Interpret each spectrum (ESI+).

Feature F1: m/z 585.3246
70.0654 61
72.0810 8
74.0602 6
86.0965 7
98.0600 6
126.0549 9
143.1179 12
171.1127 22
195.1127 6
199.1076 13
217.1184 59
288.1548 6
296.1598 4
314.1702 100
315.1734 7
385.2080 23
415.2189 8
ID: C26H45N6O9+; most likely C26H44N6O9 as [M+H]+. No structure assigned. Likely class: Polypeptides. (p = 0.99). Retention time: 2.0 min.

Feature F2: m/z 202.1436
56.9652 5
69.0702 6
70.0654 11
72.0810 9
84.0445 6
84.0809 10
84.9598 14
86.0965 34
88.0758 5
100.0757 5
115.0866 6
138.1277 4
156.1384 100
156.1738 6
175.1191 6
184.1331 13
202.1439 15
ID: C10H20NO3+; most likely C10H19NO3 as [M+H]+. No structure assigned. (p = 0.96). Retention time: 2.0 min.

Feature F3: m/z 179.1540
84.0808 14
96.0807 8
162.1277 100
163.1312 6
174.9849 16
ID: Fragments: 162.1277 C11H16N+, 96.0807 C6H10N+, 84.0808 C5H10N+. C11H19N2+; most likely C11H18N2 as [M+H]+. No structure assigned. (p = 0.71). Retention time: 3.4 min.

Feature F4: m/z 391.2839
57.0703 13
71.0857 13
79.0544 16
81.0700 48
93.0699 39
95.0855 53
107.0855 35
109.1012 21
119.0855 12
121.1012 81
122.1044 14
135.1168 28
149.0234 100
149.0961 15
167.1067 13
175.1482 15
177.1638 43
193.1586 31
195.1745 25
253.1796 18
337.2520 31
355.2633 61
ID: Fragments: 355.2633 C24H35O2+, 149.0234 C8H5O3+, 121.1012 C9H13+, 95.0855 C7H11+. The ion is C24H39O4+. (p = 0.99). Retention time: 5.3 min.

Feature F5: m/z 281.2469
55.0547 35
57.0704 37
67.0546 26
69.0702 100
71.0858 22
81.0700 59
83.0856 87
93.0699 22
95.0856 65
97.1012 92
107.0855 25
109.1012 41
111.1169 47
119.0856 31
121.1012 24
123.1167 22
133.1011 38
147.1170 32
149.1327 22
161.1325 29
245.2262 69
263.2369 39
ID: The ion is C18H33O2+. Likely class: Fatty Acyls. (p = 1.00). Retention time: 7.9 min.

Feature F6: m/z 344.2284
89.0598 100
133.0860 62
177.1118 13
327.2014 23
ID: C14H30O8, seen as [M+NH4]+; assigned to heptaethylene glycol, OCCOCCOCCOCCOCCOCCOCCO. (p = 0.96). Retention time: 9.4 min.
Candidates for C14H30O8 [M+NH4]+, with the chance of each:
  heptaethylene glycol, OCCOCCOCCOCCOCCOCCOCCO: 0.96
  none of these: 0.04

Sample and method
Organism or sample type: Homo sapiens
Acquired on: Q Exactive
Study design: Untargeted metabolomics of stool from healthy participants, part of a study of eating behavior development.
Material: stool
Clinical group: healthy
Extract: ethanol-water (9:1)
Method: C18 RP-UHPLC, Q Exactive, positive mode
Title: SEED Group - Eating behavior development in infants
Keywords: Metabolomics
